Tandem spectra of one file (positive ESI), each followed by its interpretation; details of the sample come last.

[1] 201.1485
71.0495 710 C4H7O+
73.0651 563 C4H9O+
81.0701 252 C6H9+
85.0650 164 C5H9O+
93.0700 326 C7H9+
95.0856 551 C7H11+
97.0649 999 C6H9O+
99.0805 903 C6H11O+
119.0857 191 C9H11+ (loss of C2H10O3)
137.0963 239 C9H13O+ (loss of C2H8O2)
137.1326 210 C10H17+ (loss of CH2O2 + H2O)
153.1276 135 C10H17O+ (loss of CH4O2)
165.1277 194 C11H17O+ (loss of 2 H2O)
183.1382 559 C11H19O2+ (loss of H2O)
ID: Likely formula C11H20O3 ([M+H]+, ion C11H21O3+). Elutes at 1.7 min.

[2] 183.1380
71.0495 415 C4H7O+
81.0701 511 C6H9+
93.0700 481 C7H9+ (loss of C4H10O2)
95.0856 512 C7H11+ (loss of C4H8O2)
97.0649 999 C6H9O+ (loss of C5H10O)
99.0442 558 C5H7O2+ (loss of C6H12)
99.0805 634 C6H11O+ (loss of C5H8O)
113.9639 688
119.0857 473 C9H11+ (loss of C2H8O2)
123.0806 797
125.0599 530 C7H9O2+ (loss of C4H10)
131.9744 319
137.0963 757 C9H13O+ (loss of C2H6O)
165.0913 763
ID: The ion is C11H19O2+. Elutes at 1.7 min.

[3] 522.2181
85.0286 616 C4H5O2+
97.0285 191 C5H5O2+
99.0442 148 C5H7O2+
103.0391 749 C4H7O3+
109.0286 125 C6H5O2+
127.0391 999 C6H7O3+
145.0497 651 C6H9O4+
163.0603 369 C6H11O5+
181.0861 533 C10H13O3+
199.0967 343 C10H15O4+
209.0812 131 C11H13O4+
265.1070 128 C14H17O5+
289.1080 154
307.1193 128
ID: Likely formula C22H32O13 ([M+NH4]+, ion C22H36NO13+). Elutes at 1.7 min.

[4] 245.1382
81.0701 800 C6H9+
95.0492 336 C6H7O+
99.0441 593 C5H7O2+
101.0598 593 C5H9O2+
129.0547 275 C6H9O3+
151.1119 354 C10H15O+ (loss of C2H6O4)
153.0912 460 C9H13O2+ (loss of C3H8O3)
163.1119 398 C11H15O+ (loss of CH6O4)
167.1068 965 C10H15O2+ (loss of C2H6O3)
179.1068 371 C11H15O2+ (loss of CH6O3)
191.1068 414 C12H15O2+ (loss of 3 H2O)
197.1173 381 C11H17O3+ (loss of CH4O2)
209.1174 999 C12H17O3+ (loss of 2 H2O)
211.1330 430
ID: The ion is C12H21O5+. Elutes at 1.7 min.

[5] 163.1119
93.0700 292 C7H9+ (loss of C4H6O)
103.0544 70 C8H7+ (loss of C3H8O)
105.0336 350 C7H5O+ (loss of C4H10)
107.0856 615 C8H11+ (loss of C3H4O)
116.9663 136
119.0856 113 C9H11+ (loss of C2H4O)
120.0889 147
121.1013 113
131.0493 185
135.1169 999 C10H15+ (loss of CO)
136.1204 113
139.9823 339
145.1013 92 C11H13+ (loss of H2O)
163.1119 421 C11H15O+ precursor
ID: The ion is C11H15O+. Elutes at 1.8 min.

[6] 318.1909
95.0492 136 C6H7O+
99.0441 473 C5H7O2+
101.0598 153 C5H9O2+
109.0649 200 C7H9O+
121.1013 160
123.0805 157
137.0600 163 C8H9O2+
183.1020 257 C10H15O3+
247.1331 273 C15H19O3+ (loss of H9NO3)
265.1433 999 C15H21O4+ (loss of 2 H2O + NH3)
266.1467 170
283.1184 136
283.1535 812 C15H23O5+ (loss of H2O + NH3)
284.1562 169
ID: Likely formula C15H24O6 ([M+NH4]+, ion C15H28NO6+). Elutes at 1.8 min.

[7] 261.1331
79.0545 98 C6H7+
81.0701 201 C6H9+
95.0856 266 C7H11+
105.0700 118 C8H9+
123.0805 999
124.0839 83
125.0598 73 C7H9O2+
141.0911 200 C8H13O2+
151.0755 426 C9H11O2+
169.0861 164 C9H13O3+ (loss of C3H8O3)
185.0810 76 C9H13O4+ (loss of C3H8O2)
187.0966 243 C9H15O4+ (loss of C3H6O2)
227.1282 72
243.1228 407 C12H19O5+ (loss of H2O)
ID: Likely formula C12H20O6 ([M+H]+, ion C12H21O6+). Elutes at 1.8 min.

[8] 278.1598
79.0545 52 C6H7+
81.0701 117 C6H9+
95.0856 161 C7H11+
99.0441 66 C5H7O2+
105.0700 72 C8H9+
123.0805 742
124.0840 64
125.0961 43
141.0912 196 C8H13O2+
151.0755 407 C9H11O2+
169.0861 201 C9H13O3+
187.0967 322 C9H15O4+ (loss of C3H9NO2)
243.1228 999 C12H19O5+ (loss of H2O + NH3)
244.1262 146
ID: Likely formula C12H20O6 ([M+NH4]+, ion C12H24NO6+). Elutes at 1.8 min.

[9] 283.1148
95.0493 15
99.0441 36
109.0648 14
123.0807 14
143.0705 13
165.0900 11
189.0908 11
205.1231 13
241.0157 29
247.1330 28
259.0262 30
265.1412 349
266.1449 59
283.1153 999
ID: Not annotated. Elutes at 1.8 min.

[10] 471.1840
95.0104 28 C3H4NaO2+
113.0211 36 C3H6NaO3+
140.0683 36
185.0423 48 C6H10NaO5+
203.0529 24 C6H12NaO6+
219.0629 25 C10H12NaO4+
234.0864 235 C11H15NaO4+•
235.0912 41
259.0784 64 C9H16NaO7+
277.1045 23 C13H18NaO5+
284.1550 31
323.1167 28
441.1730 39 C19H30NaO10+ (loss of CH2O)
471.1839 999 C20H32NaO11+ precursor
ID: Likely formula C20H32O11 ([M+Na]+, ion C20H32NaO11+). Class: Benzene and substituted derivatives. Elutes at 1.8 min.
Possible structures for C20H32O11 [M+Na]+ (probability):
- COc1cc(CCCO)cc(OC)c1OC(CO)COC1OC(CO)C(O)C(O)C1O (in silico) (19%)
- COc1cc(OC(CO)COC2OC(CO)C(O)C(O)C2O)c(OC)cc1CCCO (13%)
- other (68%)

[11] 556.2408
147.0442 82 C9H7O2+
149.0604 75 C9H9O2+
167.0706 319 C9H11O3+
175.0757 407 C11H11O2+
181.0500 422 C9H9O4+
181.0861 398 C10H13O3+
193.0863 95 C11H13O3+
235.0963 94 C13H15O4+
271.0958 78 C16H15O4+
283.1530 155 C15H23O5+
301.1062 101 C17H17O5+
329.1384 181 C19H21O5+
347.1497 999 C19H23O6+
348.1532 243
ID: Likely formula C26H34O12 ([M+NH4]+, ion C26H38NO12+). Elutes at 1.8 min.

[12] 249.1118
109.0650 116 C7H9O+
131.0858 180 C10H11+
149.0964 95 C10H13O+
159.0807 245 C11H11O+ (loss of C3H6O3)
161.0962 112 C11H13O+ (loss of C3H4O3)
173.0966 102 C12H13O+ (loss of C2H4O3)
179.0705 126 C10H11O3+ (loss of C4H6O)
187.0755 213 C12H11O2+ (loss of C2H6O2)
189.0912 133 C12H13O2+ (loss of C2H4O2)
204.0785 95 C12H12O3+•
213.1117 157
215.0918 170
231.1032 91 C14H15O3+ (loss of H2O)
249.1122 999 C14H17O4+ precursor
ID: The ion is C14H17O4+. Elutes at 1.8 min.

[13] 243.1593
95.0492 983 C6H7O+
99.0441 512 C5H7O2+
101.0598 326 C5H9O2+
107.0856 255 C8H11+
109.0649 347 C7H9O+
109.1013 258 C8H13+
123.0805 402
125.0962 320
143.1068 262 C8H15O2+
149.0963 972 C10H13O+ (loss of C3H10O3)
153.0912 539 C9H13O2+ (loss of C4H10O2)
167.1069 225 C10H15O2+ (loss of C3H8O2)
207.1382 999 C13H19O2+ (loss of 2 H2O)
225.1488 194 C13H21O3+ (loss of H2O)
ID: Likely formula C13H22O4 ([M+H]+, ion C13H23O4+). Elutes at 1.8 min.

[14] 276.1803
95.0507 140
97.0664 170
99.0456 531
111.0820 134
127.0755 136 C7H11O2+
163.1122 159 C11H15O+
177.1276 144 C12H17O+ (loss of CH9NO4)
193.1228 135 C12H17O2+ (loss of CH9NO3)
205.1226 386 C13H17O2+ (loss of H9NO3)
211.1332 143 C12H19O3+ (loss of CH7NO2)
223.1333 676 C13H19O3+ (loss of 2 H2O + NH3)
241.1079 170
241.1438 999 C13H21O4+ (loss of H2O + NH3)
242.1473 169
ID: Likely formula C13H22O5 ([M+NH4]+, ion C13H26NO5+). Elutes at 1.8 min.

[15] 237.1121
93.0700 71 C7H9+
95.0493 108 C6H7O+
99.0442 170 C5H7O2+
109.0649 180 C7H9O+
121.0650 104 C8H9O+
135.0809 69
149.0963 119 C10H13O+ (loss of C3H4O3)
159.0808 83 C11H11O+ (loss of C2H6O3)
173.0966 75 C12H13O+ (loss of CH2O2 + H2O)
177.0914 168 C11H13O2+ (loss of C2H4O2)
191.1070 137 C12H15O2+ (loss of CH2O2)
206.0455 112
219.1020 208 C13H15O3+ (loss of H2O)
237.1104 999 C13H17O4+ precursor
ID: The ion is C13H17O4+. Elutes at 1.8 min.

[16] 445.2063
87.0442 73
89.0599 181
95.0492 78 C6H7O+
103.0391 148
111.0441 152 C6H7O2+
133.0862 90
175.0758 117 C11H11O2+
187.1120 82 C13H15O+
193.0862 225 C11H13O3+
199.1118 75 C14H15O+
217.1221 73 C14H17O2+
247.1330 181 C15H19O3+
265.1434 999 C15H21O4+
266.1470 173
ID: Level 3: C21H32O10 | [M+H]+ | CC(C=CC1(O)C2(C)COC1(C)CC(OC1OC(CO)C(O)C(O)C1O)C2)=CC(=O)O or isomer. Elutes at 1.8 min.

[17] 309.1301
81.0701 60 C6H9+
87.0443 60 C4H7O2+
95.0493 70 C6H7O+
97.0648 60 C6H9O+
99.0442 95 C5H7O2+
109.0649 95 C7H9O+
123.0806 83
125.0962 90
137.0597 71 C8H9O2+
149.0964 60 C10H13O+
153.0911 91 C9H13O2+
163.1122 63 C11H15O+
247.1307 184 C13H20NaO3+ (loss of CH2O3)
309.1306 999 C14H22NaO6+ precursor
ID: Likely formula C14H22O6 ([M+Na]+, ion C14H22NaO6+). Elutes at 1.8 min.

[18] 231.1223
83.0858 999 C6H11+
87.0442 210 C4H7O2+
107.0857 194 C8H11+
111.0806 617 C7H11O+
137.0963 195 C9H13O+ (loss of C2H6O4)
139.0756 171 C8H11O2+ (loss of C3H8O3)
151.1120 306 C10H15O+ (loss of CH4O4)
157.0862 314 C8H13O3+ (loss of C3H6O2)
175.0968 738 C8H15O4+ (loss of C3H4O)
179.1069 524
197.1175 576
213.1123 370 C11H17O4+ (loss of H2O)
215.1284 175
231.1223 443 C11H19O5+ precursor
ID: Likely formula C11H18O5 ([M+H]+, ion C11H19O5+). Elutes at 1.8 min.
Possible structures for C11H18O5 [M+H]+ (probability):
- 8-(oxiran-2-ylmethoxy)-8-oxooctanoic acid, O=C(O)CCCCCCC(=O)OCC1CO1 (12%)
- other (88%)

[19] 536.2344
85.0286 562 C4H5O2+
97.0285 183 C5H5O2+
99.0441 142 C5H7O2+
103.0391 654 C4H7O3+
127.0391 919 C6H7O3+
137.0600 275 C8H9O2+
138.0633 123
145.0498 570 C6H9O4+
161.0601 222 C10H9O2+
163.0603 428 C6H11O5+
163.0755 250 C10H11O2+
167.0706 458 C9H11O3+
195.1021 213 C11H15O3+
213.1125 999 C11H17O4+
ID: Likely formula C23H34O13 ([M+NH4]+, ion C23H38NO13+). Elutes at 1.9 min.

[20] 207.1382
69.0339 80 C4H5O+
105.0701 68 C8H9+
107.0857 172 C8H11+
119.0857 104 C9H11+ (loss of C4H8O2)
121.1013 80
123.0806 153
147.0807 81 C10H11O+ (loss of C3H8O)
147.1171 65 C11H15+ (loss of C2H4O2)
149.0964 999 C10H13O+ (loss of C3H6O)
150.0996 114
161.0964 139 C11H13O+ (loss of C2H6O)
165.1277 101 C11H17O+ (loss of C2H2O)
189.1275 99 C13H17O+ (loss of H2O)
207.1383 645 C13H19O2+ precursor
ID: The ion is C13H19O2+. Possibly formed in the source. Elutes at 1.9 min.

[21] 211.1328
57.0340 552 C3H5O+
93.0700 223 C7H9+
99.0442 721 C5H7O2+
109.0650 332 C7H9O+
123.0806 149
133.1014 280 C10H13+ (loss of C2H6O3)
135.0806 313
149.0600 263 C9H9O2+ (loss of C3H10O)
151.1120 153 C10H15O+ (loss of C2H4O2)
153.0913 999 C9H13O2+ (loss of C3H6O)
167.0706 167 C9H11O3+ (loss of C3H8)
175.1120 161 C12H15O+ (loss of 2 H2O)
193.1224 256 C12H17O2+ (loss of H2O)
211.1315 168 C12H19O3+ precursor
ID: The ion is C12H19O3+. Elutes at 1.9 min.

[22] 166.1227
79.0545 84 C6H7+ (loss of C4H9NO)
81.0701 121 C6H9+ (loss of C4H7NO)
84.9599 113
85.0650 97 C5H9O+ (loss of C5H7N)
93.0700 104 C7H9+ (loss of C3H7NO)
107.0493 138 C7H7O+ (loss of C3H9N)
107.0857 164 C8H11+ (loss of C2H5NO)
109.0649 177 C7H9O+ (loss of C3H7N)
121.1013 291
123.0806 86
147.0443 109
149.0964 97 C10H13O+ (loss of NH3)
161.0124 83
166.1229 999 C10H16NO+ precursor
ID: The ion is C10H16NO+. Elutes at 1.9 min.

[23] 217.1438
55.0548 586 C4H7+
57.0340 275 C3H5O+
67.0547 150 C5H7+
69.0703 124 C5H9+
79.0545 339 C6H7+
81.0701 169 C6H9+
83.0493 60 C5H7O+
83.0857 362 C6H11+
97.1013 999 C7H13+
98.1047 77
107.0857 362 C8H11+
125.0963 586
143.1069 81 C8H15O2+ (loss of C3H6O2)
217.1439 900 C11H21O4+ precursor
ID: The ion is C11H21O4+. Elutes at 2.0 min.

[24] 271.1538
97.0649 314 C6H9O+
99.0442 605 C5H7O2+
109.0650 217 C7H9O+
125.0962 258
127.0755 606 C7H11O2+
149.0964 197 C10H13O+
159.0807 888 C11H11O+
173.0964 373 C12H13O+ (loss of C2H10O4)
177.0913 197 C11H13O2+ (loss of C3H10O3)
219.1020 999 C13H15O3+ (loss of CH8O2)
235.1331 212 C14H19O3+ (loss of 2 H2O)
237.1125 440 C13H17O4+ (loss of CH6O)
247.0267 297
255.1229 222 C13H19O5+ (loss of CH4)
ID: The ion is C14H23O5+. Elutes at 2.0 min.

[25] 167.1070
79.0545 144 C6H7+ (loss of C4H8O2)
81.0701 167 C6H9+ (loss of C4H6O2)
84.9599 258
85.0650 291 C5H9O+ (loss of C5H6O)
93.0700 169 C7H9+ (loss of C3H6O2)
95.0493 384 C6H7O+ (loss of C4H8O)
99.0442 88 C5H7O2+ (loss of C5H8)
107.0857 460 C8H11+ (loss of C2H4O2)
109.0650 999 C7H9O+ (loss of C3H6O)
121.1013 304
125.0963 164
131.0857 116 C10H11+ (loss of 2 H2O)
149.0964 363 C10H13O+ (loss of H2O)
167.1069 288 C10H15O2+ precursor
ID: The ion is C10H15O2+. Elutes at 2.0 min.

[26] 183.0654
67.0546 28
95.0492 672 C6H7O+ (loss of C3H4O3)
95.0856 29
96.0525 45
123.0442 999 C7H7O2+ (loss of C2H4O2)
123.0803 43
124.0475 88
125.0598 39
137.0963 30
140.0470 240 C7H8O3+•
155.0705 332 C8H11O3+ (loss of CO)
156.0739 33
165.0913 34
183.0656 83 C9H11O4+ precursor
ID: Likely formula C9H10O4 ([M+H]+, ion C9H11O4+). Elutes at 2.0 min.
Possible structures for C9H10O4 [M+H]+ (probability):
- Syringaldehyde, COc1cc(C=O)cc(OC)c1O (29%)
- 5-hydroxy-2,4-dimethoxybenzaldehyde, COc1cc(OC)c(C=O)cc1O (3%)
- 4-hydroxy-2,5-dimethoxybenzaldehyde, COc1cc(C=O)c(OC)cc1O (3%)
- other (65%)

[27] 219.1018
129.0701 90 C10H9+ (loss of C3H6O3)
131.0858 267 C10H11+ (loss of C3H4O3)
137.0599 178 C8H9O2+ (loss of C5H6O)
141.0701 102 C11H9+ (loss of C2H6O3)
157.0650 116 C11H9O+ (loss of C2H6O2)
159.0807 380 C11H11O+ (loss of C2H4O2)
173.0963 106 C12H13O+ (loss of CH2O2)
174.0678 286 C11H10O2+•
175.0747 105 C11H11O2+ (loss of C2H4O)
189.0913 771 C12H13O2+ (loss of CH2O)
190.0948 123
191.1070 86 C12H15O2+ (loss of CO)
201.0914 317 C13H13O2+ (loss of H2O)
219.1020 999 C13H15O3+ precursor
ID: The ion is C13H15O3+. Elutes at 2.0 min.

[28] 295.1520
71.0495 80 C4H7O+
95.0856 67 C7H11+
99.0442 72 C5H7O2+
109.0650 61 C7H9O+
125.0600 115 C7H9O2+
127.1119 80 C8H15O+
209.1174 287 C12H17O3+ (loss of C2H7NaO2)
211.0758 151
235.0756 80
237.0910 89
253.0862 116
261.1700 72
277.1203 89
295.1519 999 C14H24NaO5+ precursor
ID: The ion is C14H24NaO5+. Another ion of the same compound would help confirm this. Elutes at 2.0 min.

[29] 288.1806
74.0603 999
97.0649 568 C6H9O+
99.0442 410 C5H7O2+
101.0598 234 C5H9O2+
107.0856 230 C8H11+
109.0649 266 C7H9O+
123.0805 223
149.0963 372 C10H13O+
207.1382 638 C13H19O2+ (loss of CH7NO3)
215.0591 257
225.1487 327 C13H21O3+ (loss of CH5NO2)
235.1331 294 C14H19O3+ (loss of 2 H2O + NH3)
253.1431 314 C14H21O4+ (loss of H2O + NH3)
288.1808 510 C14H26NO5+ precursor
ID: The ion is C14H26NO5+. Elutes at 2.0 min.

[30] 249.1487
95.0857 348 C7H11+
97.0649 257 C6H9O+
99.0442 101 C5H7O2+
123.0806 114
131.0858 142 C10H11+
141.0912 999 C8H13O2+
145.1015 120 C11H13+
149.0965 128 C10H13O+
159.0811 98 C11H11O+ (loss of C4H10O2)
159.1019 141 C8H15O3+ (loss of C7H6)
171.1169 106 C13H15+ (loss of C2H6O3)
187.1332 170
191.1069 122 C12H15O2+ (loss of C3H6O)
215.1283 251
ID: The ion is C15H21O3+. Elutes at 2.0 min.

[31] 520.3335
87.0442 93 C4H7O2+
89.0599 999 C4H9O2+
90.0630 36
133.0861 590 C6H13O3+
134.0895 37
177.1124 150 C8H17O4+
221.1390 20 C10H21O5+
503.3063 37 C22H47O12+ (loss of NH3)
ID: undecaethylene glycol, C22H46O12, [M+NH4]+, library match (level 2). SMILES OCCOCCOCCOCCOCCOCCOCCOCCOCCOCCOCCO. (Organooxygen compounds). Elutes at 2.0 min.

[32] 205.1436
81.0701 110 C6H9+
95.0857 128 C7H11+
97.0649 737 C6H9O+
98.0682 53
123.0806 150
141.0912 999 C8H13O2+ (loss of C2H8O2)
142.0946 96
ID: Likely formula C10H20O4 ([M+H]+, ion C10H21O4+). Elutes at 2.0 min.

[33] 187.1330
67.0547 46 C5H7+
71.0495 47 C4H7O+
81.0701 225 C6H9+
85.0650 72 C5H9O+
95.0856 220 C7H11+ (loss of C3H8O3)
97.0649 999 C6H9O+ (loss of C4H10O2)
98.0682 68
99.0806 64 C6H11O+ (loss of C4H8O2)
109.1012 35
123.0806 202
127.0755 55 C7H11O2+ (loss of C3H8O)
133.1013 48 C10H13+ (loss of 3 H2O)
141.0912 977 C8H13O2+ (loss of C2H6O)
142.0946 92
ID: Likely formula C10H18O3 ([M+H]+, ion C10H19O3+). Elutes at 2.0 min.
Possible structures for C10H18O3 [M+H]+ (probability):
- ethyl 3-(oxan-3-yl)propanoate, CCOC(=O)CCC1CCCOC1 (9%)
- ethyl 2-(2-methyloxan-4-yl)acetate, CCOC(=O)CC1CCOC(C)C1 (4%)
- other (87%)

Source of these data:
Species: Homo sapiens
Acquired on: Q Exactive
Run details: material: arm skin swab; time: day 2; method: C18 reverse phase, positive ESI, Q Exactive; extract: ethanol-water (9:1)
Tags: SEED, untargeted metabolomics, fecal
Accession: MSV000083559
